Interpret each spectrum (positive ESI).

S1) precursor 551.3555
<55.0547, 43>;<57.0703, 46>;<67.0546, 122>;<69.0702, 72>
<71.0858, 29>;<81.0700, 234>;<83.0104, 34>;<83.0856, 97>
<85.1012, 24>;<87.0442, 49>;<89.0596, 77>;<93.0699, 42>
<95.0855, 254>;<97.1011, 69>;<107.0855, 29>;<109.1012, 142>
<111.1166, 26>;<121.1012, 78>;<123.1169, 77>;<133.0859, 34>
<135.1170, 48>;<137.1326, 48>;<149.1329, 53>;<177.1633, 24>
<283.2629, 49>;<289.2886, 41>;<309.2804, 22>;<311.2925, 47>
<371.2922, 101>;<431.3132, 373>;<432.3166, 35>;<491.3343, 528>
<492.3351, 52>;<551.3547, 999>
Likely formula C29H52O8 ([M+Na]+, ion C29H52NaO8+). Retention time: 8.1 min.
Annotated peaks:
  m/z 55.0547 C4H7+
  m/z 57.0703 C4H9+
  m/z 67.0546 C5H7+
  m/z 69.0702 C5H9+
  m/z 71.0858 C5H11+
  m/z 81.0700 C6H9+
  m/z 83.0104 C2H4NaO2+
  m/z 83.0856 C6H11+
  m/z 85.1012 C6H13+
  m/z 87.0442 C4H7O2+
  m/z 93.0699 C7H9+
  m/z 95.0855 C7H11+
  m/z 97.1011 C7H13+
  m/z 107.0855 C8H11+
  m/z 109.1012 C8H13+
  m/z 111.1166 C8H15+
  m/z 121.1012 C9H13+
  m/z 123.1169 C9H15+
  m/z 135.1170 C10H15+
  m/z 137.1326 C10H17+
  m/z 149.1329 C11H17+
  m/z 177.1633 C13H21+
  m/z 283.2629 C18H35O2+
  m/z 289.2886 C21H37+
  m/z 309.2804 C20H37O2+
  m/z 371.2922 C23H40NaO2+
  m/z 491.3343 C27H48NaO6+
  m/z 551.3547 C29H52NaO8+ (precursor)

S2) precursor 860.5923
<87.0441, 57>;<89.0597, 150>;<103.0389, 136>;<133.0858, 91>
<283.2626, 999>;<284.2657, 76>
Likely formula C42H82O16 ([M+NH4]+, ion C42H86NO16+). Class: Carboxylic acids and derivatives. Retention time: 7.8 min.
Chance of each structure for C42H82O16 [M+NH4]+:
  CCCCCCCCCCCCCCCC(=O)OCCOCCOCCOCCOCCOCCOCCOCCOCCOCCOCCOCCOCC(=O)O: 30%
  something else: 70%
Annotated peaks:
  m/z 87.0441 C4H7O2+
  m/z 89.0597 C4H9O2+
  m/z 103.0389 C4H7O3+
  m/z 283.2626 C18H35O2+

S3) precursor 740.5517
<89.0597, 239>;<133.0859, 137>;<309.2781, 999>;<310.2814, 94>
Likely formula C38H74O12 ([M+NH4]+, ion C38H78NO12+). Class: Fatty Acyls. Retention time: 8.1 min.
Chance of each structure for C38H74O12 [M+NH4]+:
  CCCCCCCCC=CCCCCCCCC(=O)OCCOCCOCCOCCOCCOCCOCCOCCOCCOCCO (in silico): 22%
  something else: 78%
Annotated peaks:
  m/z 89.0597 C4H9O2+
  m/z 309.2781 C20H37O2+

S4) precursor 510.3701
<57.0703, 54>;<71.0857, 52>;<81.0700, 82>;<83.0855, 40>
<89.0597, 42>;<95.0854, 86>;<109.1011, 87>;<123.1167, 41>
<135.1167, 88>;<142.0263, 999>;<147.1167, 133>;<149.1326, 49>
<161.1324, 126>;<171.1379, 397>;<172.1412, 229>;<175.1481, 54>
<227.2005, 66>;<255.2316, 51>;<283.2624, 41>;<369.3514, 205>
C29H52NO4P, [M+H]+: CC(C)CCCC(C)C1CCC2C3CC=C4CC(OP(=O)(O)OCCN)CCC4(C)C3CCC12C or an isomer (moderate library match). Retention time: 7.6 min.
Annotated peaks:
  m/z 71.0857 C5H11+
  m/z 81.0700 C6H9+
  m/z 83.0855 C6H11+
  m/z 95.0854 C7H11+
  m/z 109.1011 C8H13+
  m/z 123.1167 C9H15+
  m/z 135.1167 C10H15+
  m/z 142.0263 C2H9NO4P+
  m/z 147.1167 C11H15+
  m/z 149.1326 C11H17+
  m/z 161.1324 C12H17+
  m/z 175.1481 C13H19+
  m/z 369.3514 C27H45+

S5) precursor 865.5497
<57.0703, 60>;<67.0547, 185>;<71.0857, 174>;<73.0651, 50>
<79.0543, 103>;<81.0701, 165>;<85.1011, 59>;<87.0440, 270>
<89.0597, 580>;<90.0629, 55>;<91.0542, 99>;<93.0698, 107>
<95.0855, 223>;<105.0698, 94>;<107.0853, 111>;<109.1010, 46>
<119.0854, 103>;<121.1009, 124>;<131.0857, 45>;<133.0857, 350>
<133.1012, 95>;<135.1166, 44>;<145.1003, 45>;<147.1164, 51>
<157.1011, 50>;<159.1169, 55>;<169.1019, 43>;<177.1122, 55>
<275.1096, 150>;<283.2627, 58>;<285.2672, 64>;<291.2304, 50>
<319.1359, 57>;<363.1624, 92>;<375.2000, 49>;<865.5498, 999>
Likely formula C42H82O16 ([M+Na]+, ion C42H82NaO16+). This ion alone may not settle the call. Retention time: 7.8 min.
Annotated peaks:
  m/z 57.0703 C4H9+
  m/z 67.0547 C5H7+
  m/z 71.0857 C5H11+
  m/z 73.0651 C4H9O+
  m/z 79.0543 C6H7+
  m/z 81.0701 C6H9+
  m/z 85.1011 C6H13+
  m/z 87.0440 C4H7O2+
  m/z 89.0597 C4H9O2+
  m/z 91.0542 C7H7+
  m/z 93.0698 C7H9+
  m/z 95.0855 C7H11+
  m/z 105.0698 C8H9+
  m/z 107.0853 C8H11+
  m/z 109.1010 C8H13+
  m/z 119.0854 C9H11+
  m/z 121.1009 C9H13+
  m/z 131.0857 C10H11+
  m/z 135.1166 C10H15+
  m/z 145.1003 C11H13+
  m/z 147.1164 C11H15+
  m/z 157.1011 C12H13+
  m/z 159.1169 C12H15+
  m/z 169.1019 C13H13+
  m/z 177.1122 C8H17O4+
  m/z 275.1096 C10H20NaO7+
  m/z 283.2627 C18H35O2+
  m/z 319.1359 C12H24NaO8+
  m/z 363.1624 C14H28NaO9+
  m/z 865.5498 C42H82NaO16+ (precursor)

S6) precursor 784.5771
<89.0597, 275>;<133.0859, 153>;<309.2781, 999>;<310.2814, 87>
Likely formula C40H78O13 ([M+NH4]+, ion C40H82NO13+). Retention time: 7.9 min.
Chance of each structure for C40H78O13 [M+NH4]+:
  CCCCCCCCC=CCCCCCCCC(=O)OCCOCCOCCOCCOCCOCCOCCOCCOCCOCCOCCO (in silico): 20%
  something else: 80%
Annotated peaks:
  m/z 89.0597 C4H9O2+
  m/z 309.2781 C20H37O2+

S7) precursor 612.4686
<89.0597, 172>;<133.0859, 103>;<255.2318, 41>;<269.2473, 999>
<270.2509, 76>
Likely formula C31H62O10 ([M+NH4]+, ion C31H66NO10+). Retention time: 7.5 min.
Chance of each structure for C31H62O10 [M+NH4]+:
  CCCCCCCCCCCCCCC(=O)OCCOCCOCCOCCOCCOCCOCCOCCO (in silico): 17%
  CC(C)CCCCCCCCCCCC(=O)OCCOCCOCCOCCOCCOCCOCCOCCO (in silico): 3%
  something else: 80%
Annotated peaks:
  m/z 89.0597 C4H9O2+
  m/z 255.2318 C16H31O2+
  m/z 269.2473 C17H33O2+

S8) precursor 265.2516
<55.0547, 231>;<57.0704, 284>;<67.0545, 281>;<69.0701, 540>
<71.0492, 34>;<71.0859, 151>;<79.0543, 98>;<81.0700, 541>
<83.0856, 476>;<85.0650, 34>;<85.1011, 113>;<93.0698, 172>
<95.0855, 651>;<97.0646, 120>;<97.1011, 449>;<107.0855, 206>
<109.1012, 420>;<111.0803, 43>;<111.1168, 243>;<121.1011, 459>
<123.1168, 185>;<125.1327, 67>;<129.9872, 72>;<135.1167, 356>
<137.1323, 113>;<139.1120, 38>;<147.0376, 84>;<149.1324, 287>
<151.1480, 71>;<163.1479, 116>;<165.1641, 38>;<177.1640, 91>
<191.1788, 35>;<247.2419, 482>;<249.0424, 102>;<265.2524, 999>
FA 18:1, C18H34O2, [M+H-H2O]+ (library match). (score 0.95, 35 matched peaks). Retention time: 8.0 min.
Annotated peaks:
  m/z 55.0547 C4H7+
  m/z 57.0704 C4H9+
  m/z 67.0545 C5H7+
  m/z 69.0701 C5H9+
  m/z 71.0492 C4H7O+
  m/z 71.0859 C5H11+
  m/z 79.0543 C6H7+
  m/z 81.0700 C6H9+
  m/z 83.0856 C6H11+
  m/z 85.0650 C5H9O+
  m/z 85.1011 C6H13+
  m/z 93.0698 C7H9+
  m/z 95.0855 C7H11+
  m/z 97.0646 C6H9O+
  m/z 97.1011 C7H13+
  m/z 107.0855 C8H11+
  m/z 109.1012 C8H13+
  m/z 111.0803 C7H11O+
  m/z 111.1168 C8H15+
  m/z 121.1011 C9H13+
  m/z 123.1168 C9H15+
  m/z 125.1327 C9H17+
  m/z 135.1167 C10H15+
  m/z 137.1323 C10H17+
  m/z 139.1120 C9H15O+
  m/z 149.1324 C11H17+
  m/z 151.1480 C11H19+
  m/z 163.1479 C12H19+
  m/z 165.1641 C12H21+
  m/z 177.1640 C13H21+
  m/z 191.1788 C14H23+
  m/z 247.2419 C18H31+
  m/z 265.2524 C18H33O+ (precursor)

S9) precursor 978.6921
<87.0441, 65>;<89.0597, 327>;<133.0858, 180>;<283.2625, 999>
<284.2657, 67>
Likely formula C48H96O18 ([M+NH4]+, ion C48H100NO18+). Retention time: 7.7 min.
Chance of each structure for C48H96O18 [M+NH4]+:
  CCCCCCCCCCCCCCCC(=O)OCCOCCOCCOCCOCCOCCOCCOCCOCCOCCOCCOCCOCCOCCOCCOCCO (in silico): 22%
  something else: 78%
Annotated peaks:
  m/z 87.0441 C4H7O2+
  m/z 89.0597 C4H9O2+
  m/z 283.2625 C18H35O2+

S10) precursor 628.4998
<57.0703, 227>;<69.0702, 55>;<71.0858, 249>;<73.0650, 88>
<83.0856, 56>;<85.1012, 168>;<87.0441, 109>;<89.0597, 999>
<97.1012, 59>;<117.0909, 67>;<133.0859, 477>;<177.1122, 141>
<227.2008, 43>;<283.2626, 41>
Level 3: related to the [M+NH4]+ ion of Polidocanol, CCCCCCCCCCCCOCCOCCOCCOCCOCCOCCOCCOCCOCCO, with +C2H4 (+28.0313 Da). Likely C32H66O10, observed as [M+NH4]+. Most simply C2H4 more (chain two carbons longer, or two methyls), position undetermined. The link is tentative. Retention time: 7.6 min.
Annotated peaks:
  m/z 57.0703 C4H9+
  m/z 69.0702 C5H9+
  m/z 71.0858 C5H11+
  m/z 73.0650 C4H9O+
  m/z 83.0856 C6H11+
  m/z 85.1012 C6H13+
  m/z 87.0441 C4H7O2+
  m/z 89.0597 C4H9O2+
  m/z 97.1012 C7H13+
  m/z 117.0909 C6H13O2+
  m/z 177.1122 C8H17O4+

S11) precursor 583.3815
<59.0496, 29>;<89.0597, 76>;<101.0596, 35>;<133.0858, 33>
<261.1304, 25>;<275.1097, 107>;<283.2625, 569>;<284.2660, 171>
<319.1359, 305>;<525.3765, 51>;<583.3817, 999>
Likely formula C30H56O9 ([M+Na]+, ion C30H56NaO9+). Retention time: 8.0 min.
Chance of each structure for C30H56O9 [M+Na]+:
  CCCCCCCCC=CCCCCCCCC(=O)OCCOCCOCCOCCOCCOCC(=O)O (in silico): 21%
  something else: 79%
Annotated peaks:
  m/z 59.0496 C3H7O+
  m/z 89.0597 C4H9O2+
  m/z 101.0596 C5H9O2+
  m/z 261.1304 C10H22NaO6+
  m/z 275.1097 C10H20NaO7+
  m/z 283.2625 C18H35O2+
  m/z 319.1359 C12H24NaO8+
  m/z 583.3817 C30H56NaO9+ (precursor)

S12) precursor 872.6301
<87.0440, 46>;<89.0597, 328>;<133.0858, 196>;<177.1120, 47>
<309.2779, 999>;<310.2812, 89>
Likely formula C44H86O15 ([M+NH4]+, ion C44H90NO15+). Retention time: 7.9 min.
Chance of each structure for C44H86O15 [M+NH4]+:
  CCCCCCCCC=CCCCCCCCC(=O)OCCOCCOCCOCCOCCOCCOCCOCCOCCOCCOCCOCCOCCO (in silico): 20%
  something else: 80%
Annotated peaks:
  m/z 87.0440 C4H7O2+
  m/z 89.0597 C4H9O2+
  m/z 177.1120 C8H17O4+
  m/z 309.2779 C20H37O2+

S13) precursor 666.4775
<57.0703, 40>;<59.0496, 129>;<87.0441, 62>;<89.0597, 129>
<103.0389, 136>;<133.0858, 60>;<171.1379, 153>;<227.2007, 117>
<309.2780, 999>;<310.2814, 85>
Likely formula C34H64O11 ([M+NH4]+, ion C34H68NO11+). Retention time: 8.0 min.
Chance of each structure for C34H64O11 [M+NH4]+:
  CCCCCCCCC=CCCCCCCCC(=O)OCCOCCOCCOCCOCCOCCOCCOCC(=O)O (in silico): 10%
  CCCCCCCCC=CCCCCCCCC(=O)OCCOCCOCC(OCCO)C1OCC(OCCO)C1OCCO: 5%
  CCCCCCCCC=CCCCCCCCC(=O)OCCOCC(OCCO)C1OCC(OCCOCCO)C1OCCO: 5%
  something else: 80%
Annotated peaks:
  m/z 57.0703 C4H9+
  m/z 59.0496 C3H7O+
  m/z 87.0441 C4H7O2+
  m/z 89.0597 C4H9O2+
  m/z 103.0389 C4H7O3+
  m/z 171.1379 C10H19O2+
  m/z 227.2007 C14H27O2+
  m/z 309.2780 C20H37O2+

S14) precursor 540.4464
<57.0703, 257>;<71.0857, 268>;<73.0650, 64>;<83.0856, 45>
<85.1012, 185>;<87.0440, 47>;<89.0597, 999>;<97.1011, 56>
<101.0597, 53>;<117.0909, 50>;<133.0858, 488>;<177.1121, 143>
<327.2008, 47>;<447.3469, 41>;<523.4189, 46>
Likely formula C28H58O8 ([M+NH4]+, ion C28H62NO8+). Retention time: 7.6 min.
Chance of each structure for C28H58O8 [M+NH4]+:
  CCCCCCCCCCCCCCOCCOCCOCCOCCOCCOCCOCCO: 48%
  something else: 52%
Annotated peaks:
  m/z 57.0703 C4H9+
  m/z 71.0857 C5H11+
  m/z 73.0650 C4H9O+
  m/z 83.0856 C6H11+
  m/z 85.1012 C6H13+
  m/z 87.0440 C4H7O2+
  m/z 97.1011 C7H13+
  m/z 101.0597 C5H9O2+
  m/z 117.0909 C6H13O2+
  m/z 327.2008 C14H31O8+
  m/z 523.4189 C28H59O8+

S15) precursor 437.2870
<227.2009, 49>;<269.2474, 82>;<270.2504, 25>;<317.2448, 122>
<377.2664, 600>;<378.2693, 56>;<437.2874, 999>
Likely formula C23H42O6 ([M+Na]+, ion C23H42NaO6+). Retention time: 7.6 min.
Chance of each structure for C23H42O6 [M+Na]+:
  methyl 9,10-diacetyloxyoctadecanoate, CCCCCCCCC(OC(C)=O)C(CCCCCCCC(=O)OC)OC(C)=O: 26%
  methyl 9,13-diacetyloxyoctadecanoate, CCCCCC(CCCC(CCCCCCCC(=O)OC)OC(C)=O)OC(C)=O: 4%
  something else: 70%
Annotated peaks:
  m/z 227.2009 C14H27O2+
  m/z 269.2474 C17H33O2+
  m/z 317.2448 C19H34NaO2+
  m/z 377.2664 C21H38NaO4+
  m/z 437.2874 C23H42NaO6+ (precursor)

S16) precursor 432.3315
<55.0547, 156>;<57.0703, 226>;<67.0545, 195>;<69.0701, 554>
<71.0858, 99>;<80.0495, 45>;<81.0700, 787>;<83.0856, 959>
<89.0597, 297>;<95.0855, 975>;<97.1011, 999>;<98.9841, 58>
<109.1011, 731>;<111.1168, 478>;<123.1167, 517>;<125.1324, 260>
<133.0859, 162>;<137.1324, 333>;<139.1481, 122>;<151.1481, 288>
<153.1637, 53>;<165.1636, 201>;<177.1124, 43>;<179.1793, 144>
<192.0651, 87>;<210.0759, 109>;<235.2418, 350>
Likely formula C23H42O6 ([M+NH4]+, ion C23H46NO6+). Retention time: 7.6 min.
Annotated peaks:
  m/z 55.0547 C4H7+
  m/z 57.0703 C4H9+
  m/z 67.0545 C5H7+
  m/z 69.0701 C5H9+
  m/z 71.0858 C5H11+
  m/z 81.0700 C6H9+
  m/z 83.0856 C6H11+
  m/z 95.0855 C7H11+
  m/z 97.1011 C7H13+
  m/z 109.1011 C8H13+
  m/z 111.1168 C8H15+
  m/z 123.1167 C9H15+
  m/z 125.1324 C9H17+
  m/z 137.1324 C10H17+
  m/z 139.1481 C10H19+
  m/z 151.1481 C11H19+
  m/z 153.1637 C11H21+
  m/z 165.1636 C12H21+
  m/z 179.1793 C13H23+
  m/z 235.2418 C17H31+

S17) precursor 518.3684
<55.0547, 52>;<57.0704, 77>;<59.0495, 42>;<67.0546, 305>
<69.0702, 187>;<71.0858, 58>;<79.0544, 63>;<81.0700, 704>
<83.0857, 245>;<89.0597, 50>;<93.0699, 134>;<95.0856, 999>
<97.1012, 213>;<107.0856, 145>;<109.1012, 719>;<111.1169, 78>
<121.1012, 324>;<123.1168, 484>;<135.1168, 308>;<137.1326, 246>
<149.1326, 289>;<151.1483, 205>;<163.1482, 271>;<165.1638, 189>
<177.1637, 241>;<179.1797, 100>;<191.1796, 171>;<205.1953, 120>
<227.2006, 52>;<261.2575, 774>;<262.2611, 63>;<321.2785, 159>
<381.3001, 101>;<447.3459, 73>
Likely formula C27H48O8 ([M+NH4]+, ion C27H52NO8+). Retention time: 7.5 min.
Annotated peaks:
  m/z 55.0547 C4H7+
  m/z 57.0704 C4H9+
  m/z 59.0495 C3H7O+
  m/z 67.0546 C5H7+
  m/z 69.0702 C5H9+
  m/z 71.0858 C5H11+
  m/z 79.0544 C6H7+
  m/z 81.0700 C6H9+
  m/z 83.0857 C6H11+
  m/z 93.0699 C7H9+
  m/z 95.0856 C7H11+
  m/z 97.1012 C7H13+
  m/z 107.0856 C8H11+
  m/z 109.1012 C8H13+
  m/z 111.1169 C8H15+
  m/z 121.1012 C9H13+
  m/z 123.1168 C9H15+
  m/z 135.1168 C10H15+
  m/z 137.1326 C10H17+
  m/z 149.1326 C11H17+
  m/z 151.1483 C11H19+
  m/z 163.1482 C12H19+
  m/z 165.1638 C12H21+
  m/z 177.1637 C13H21+
  m/z 179.1797 C13H23+
  m/z 191.1796 C14H23+
  m/z 205.1953 C15H25+
  m/z 227.2006 C14H27O2+
  m/z 261.2575 C19H33+
  m/z 321.2785 C21H37O2+
  m/z 381.3001 C23H41O4+

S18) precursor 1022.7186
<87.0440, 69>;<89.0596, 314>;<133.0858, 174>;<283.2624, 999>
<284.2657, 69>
Likely formula C50H100O19 ([M+NH4]+, ion C50H104NO19+). Retention time: 7.7 min.
Chance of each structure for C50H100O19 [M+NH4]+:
  CCCCCCCCCCCCCCCC(=O)OCCOCCOCCOCCOCCOCCOCCOCCOCCOCCOCCOCCOCCOCCOCCOCCOCCO (in silico): 18%
  something else: 82%
Annotated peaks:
  m/z 87.0440 C4H7O2+
  m/z 89.0596 C4H9O2+
  m/z 283.2624 C18H35O2+

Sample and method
Organism: Homo sapiens
Instrument: Q Exactive
Study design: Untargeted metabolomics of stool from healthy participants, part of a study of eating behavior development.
Method: C18 RP-UHPLC, Q Exactive, positive mode
Clinical group: healthy
Material: stool
Extract: ethanol-water (9:1)
Dataset: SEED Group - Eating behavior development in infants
Keywords: Metabolomics
MassIVE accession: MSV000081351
